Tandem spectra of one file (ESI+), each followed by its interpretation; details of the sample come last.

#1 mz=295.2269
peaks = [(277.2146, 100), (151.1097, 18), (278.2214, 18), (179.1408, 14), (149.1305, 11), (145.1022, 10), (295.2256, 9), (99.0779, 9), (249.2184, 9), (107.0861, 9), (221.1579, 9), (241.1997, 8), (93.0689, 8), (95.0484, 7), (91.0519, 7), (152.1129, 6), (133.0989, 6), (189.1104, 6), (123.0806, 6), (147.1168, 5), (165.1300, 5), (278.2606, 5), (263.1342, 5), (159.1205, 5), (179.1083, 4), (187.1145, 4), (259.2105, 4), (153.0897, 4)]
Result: Composition C18H31O3+; not identified further. RT = 6.2 min.
Annotated peaks: 295.2256: C18H31O3+ (precursor); 278.2214: C18H30O2+•; 277.2146: C18H29O2+ loss of H2O; 153.0897: C9H13O2+; 147.1168: C11H15+; 123.0806: C8H11O+; 107.0861: C8H11+; 95.0484: C6H7O+; 93.0689: C7H9+

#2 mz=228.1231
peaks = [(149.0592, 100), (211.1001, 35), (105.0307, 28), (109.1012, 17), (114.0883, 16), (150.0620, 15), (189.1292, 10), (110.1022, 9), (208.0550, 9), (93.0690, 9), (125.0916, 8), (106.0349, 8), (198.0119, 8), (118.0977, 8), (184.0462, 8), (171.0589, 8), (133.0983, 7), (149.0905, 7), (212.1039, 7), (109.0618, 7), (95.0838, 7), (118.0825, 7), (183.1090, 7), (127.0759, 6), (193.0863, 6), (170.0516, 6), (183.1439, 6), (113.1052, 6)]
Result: Composition C11H18NO4+; not identified further. RT = 1.1 min.
Annotated peaks: 193.0863: C11H13O3+ loss of H2O + NH3; 149.0592: C9H9O2+ loss of C2H9NO2; 109.1012: C8H13+; 93.0690: C7H9+

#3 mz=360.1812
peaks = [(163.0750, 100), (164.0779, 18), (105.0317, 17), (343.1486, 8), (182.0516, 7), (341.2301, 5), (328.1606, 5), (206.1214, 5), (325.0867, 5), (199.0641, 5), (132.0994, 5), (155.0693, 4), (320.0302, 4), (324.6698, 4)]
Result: Composition C20H26NO5+; not identified further. RT = 2.0 min.
Annotated peaks: 163.0750: C10H11O2+; 155.0693: C8H11O3+

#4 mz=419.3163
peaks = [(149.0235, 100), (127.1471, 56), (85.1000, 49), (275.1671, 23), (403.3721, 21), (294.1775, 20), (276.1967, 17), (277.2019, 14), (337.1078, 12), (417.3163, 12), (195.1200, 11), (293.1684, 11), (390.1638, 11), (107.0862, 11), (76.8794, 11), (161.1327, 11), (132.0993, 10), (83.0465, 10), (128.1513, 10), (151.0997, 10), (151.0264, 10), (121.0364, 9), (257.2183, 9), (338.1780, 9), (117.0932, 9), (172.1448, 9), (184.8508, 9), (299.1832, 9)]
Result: Composition C26H43O4+; not identified further. Likely class: Benzene and substituted derivatives. RT = 8.8 min.
Annotated peaks: 161.1327: C12H17+; 149.0235: C8H5O3+; 127.1471: C9H19+; 85.1000: C6H13+
Ranked candidates for C26H42O4 [M+H]+: 0.24 Diisononyl phthalate, CC(C)CCCCCCOC(=O)c1ccccc1C(=O)OCCCCCCC(C)C; 0.06 Octyl decyl phthalate, CCCCCCCCCCOC(=O)c1ccccc1C(=O)OCCCCCCCC; 0.04 Bis(3,5,5-trimethylhexyl) phthalate, CC(CCOC(=O)c1ccccc1C(=O)OCCC(C)CC(C)(C)C)CC(C)(C)C; 0.04 bis(4,5-dimethylheptyl) benzene-1,2-dicarboxylate, CCC(C)C(C)CCCOC(=O)c1ccccc1C(=O)OCCCC(C)C(C)CC; 0.03 bis(3,4,4-trimethylhexyl) benzene-1,2-dicarboxylate, CCC(C)(C)C(C)CCOC(=O)c1ccccc1C(=O)OCCC(C)C(C)(C)CC; 0.59 other

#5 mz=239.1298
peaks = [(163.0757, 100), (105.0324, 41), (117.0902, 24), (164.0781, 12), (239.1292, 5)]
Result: Ion C13H19O4+, likely [M+H]+ of C13H18O4; structure open. Likely class: Benzene and substituted derivatives. RT = 4.2 min.
Annotated peaks: 239.1292: C13H19O4+ (precursor); 163.0757: C10H11O2+ loss of C3H8O2; 117.0902: C6H13O2+; 105.0324: C7H5O+
Ranked candidates for C13H18O4 [M+H]+: 0.30 1-(2-hydroxypropoxy)propan-2-yl benzoate, CC(O)COCC(C)OC(=O)c1ccccc1; 0.12 3-(3-hydroxypropoxy)propyl benzoate, O=C(OCCCOCCCO)c1ccccc1; 0.06 2-(2-hydroxypropoxy)propyl benzoate, CC(O)COC(C)COC(=O)c1ccccc1; 0.06 1-(1-hydroxypropan-2-yloxy)propan-2-yl benzoate, CC(CO)OCC(C)OC(=O)c1ccccc1; 0.03 2-(1-hydroxypropan-2-yloxy)propyl benzoate, CC(CO)OC(C)COC(=O)c1ccccc1; 0.43 other

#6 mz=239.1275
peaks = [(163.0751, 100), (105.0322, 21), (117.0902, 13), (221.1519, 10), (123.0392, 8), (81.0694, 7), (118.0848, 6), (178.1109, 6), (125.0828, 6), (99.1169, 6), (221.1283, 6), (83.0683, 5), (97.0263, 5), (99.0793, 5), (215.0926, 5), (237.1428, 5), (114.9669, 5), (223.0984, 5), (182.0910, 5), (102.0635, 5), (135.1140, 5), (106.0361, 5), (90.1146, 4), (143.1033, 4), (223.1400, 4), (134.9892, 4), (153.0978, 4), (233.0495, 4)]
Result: Ion C13H19O4+, likely [M+H]+ of C13H18O4; structure open. Likely class: Benzene and substituted derivatives. RT = 4.7 min.
Annotated peaks: 163.0751: C10H11O2+ loss of C3H8O2; 117.0902: C6H13O2+; 105.0322: C7H5O+; 99.1169: C7H15+; 99.0793: C6H11O+; 81.0694: C6H9+
Ranked candidates for C13H18O4 [M+H]+: 0.38 1-(2-hydroxypropoxy)propan-2-yl benzoate, CC(O)COCC(C)OC(=O)c1ccccc1; 0.10 1-(1-hydroxypropan-2-yloxy)propan-2-yl benzoate, CC(CO)OCC(C)OC(=O)c1ccccc1; 0.52 other

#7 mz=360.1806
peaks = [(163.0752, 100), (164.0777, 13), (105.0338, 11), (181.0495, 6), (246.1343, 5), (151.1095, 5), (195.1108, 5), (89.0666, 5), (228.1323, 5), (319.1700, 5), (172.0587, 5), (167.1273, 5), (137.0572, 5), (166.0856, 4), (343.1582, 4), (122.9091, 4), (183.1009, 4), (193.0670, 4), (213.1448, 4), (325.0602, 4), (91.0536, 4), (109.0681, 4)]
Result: Composition C20H26NO5+; not identified further. RT = 2.6 min.
Annotated peaks: 183.1009: C10H15O3+; 181.0495: C9H9O4+; 172.0587: C7H10NO4+; 166.0856: C9H12NO2+; 163.0752: C10H11O2+; 105.0338: C7H5O+; 91.0536: C7H7+

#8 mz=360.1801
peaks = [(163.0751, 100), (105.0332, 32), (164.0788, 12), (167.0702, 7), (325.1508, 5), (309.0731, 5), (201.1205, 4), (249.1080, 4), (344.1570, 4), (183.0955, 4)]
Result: Composition C20H26NO5+; not identified further. RT = 2.7 min.
Annotated peaks: 167.0702: C9H11O3+; 163.0751: C10H11O2+; 105.0332: C7H5O+

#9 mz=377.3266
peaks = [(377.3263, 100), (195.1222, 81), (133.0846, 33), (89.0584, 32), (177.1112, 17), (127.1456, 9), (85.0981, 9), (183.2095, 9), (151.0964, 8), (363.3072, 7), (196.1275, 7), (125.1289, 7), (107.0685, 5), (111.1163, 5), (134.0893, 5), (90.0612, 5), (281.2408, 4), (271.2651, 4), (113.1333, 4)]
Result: Ion C21H45O5+, likely [M+H]+ of C21H44O5; structure open. Likely class: Organooxygen compounds. RT = 6.9 min.
Annotated peaks: 377.3263: C21H45O5+ (precursor); 363.3072: C20H43O5+ loss of CH2; 195.1222: C8H19O5+; 183.2095: C13H27+; 151.0964: C6H15O4+; 111.1163: C8H15+
Ranked candidates for C21H44O5 [M+H]+: 0.43 2-[2-[2-(2-tridecoxyethoxy)ethoxy]ethoxy]ethanol, CCCCCCCCCCCCCOCCOCCOCCOCCO; 0.05 2-[2-[2-[2-(11-methyldodecoxy)ethoxy]ethoxy]ethoxy]ethanol, CC(C)CCCCCCCCCCOCCOCCOCCOCCO; 0.52 other

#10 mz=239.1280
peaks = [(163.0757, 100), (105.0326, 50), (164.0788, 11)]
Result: Ion C13H19O4+, likely [M+H]+ of C13H18O4; structure open. Likely class: Benzene and substituted derivatives. RT = 4.1 min.
Annotated peaks: 163.0757: C10H11O2+ loss of C3H8O2; 105.0326: C7H5O+
Ranked candidates for C13H18O4 [M+H]+: 0.30 1-(2-hydroxypropoxy)propan-2-yl benzoate, CC(O)COCC(C)OC(=O)c1ccccc1; 0.12 3-(3-hydroxypropoxy)propyl benzoate, O=C(OCCCOCCCO)c1ccccc1; 0.06 2-(2-hydroxypropoxy)propyl benzoate, CC(O)COC(C)COC(=O)c1ccccc1; 0.06 1-(1-hydroxypropan-2-yloxy)propan-2-yl benzoate, CC(CO)OCC(C)OC(=O)c1ccccc1; 0.03 2-(1-hydroxypropan-2-yloxy)propyl benzoate, CC(CO)OC(C)COC(=O)c1ccccc1; 0.43 other

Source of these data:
Source: Homo sapiens
Mass spectrometer: maXis
Preparation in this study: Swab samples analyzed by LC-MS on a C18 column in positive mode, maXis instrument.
Sample metadata: method: C18 column, positive mode, maXis; material: skin swab, foot
Project: Surferbiome London
Repository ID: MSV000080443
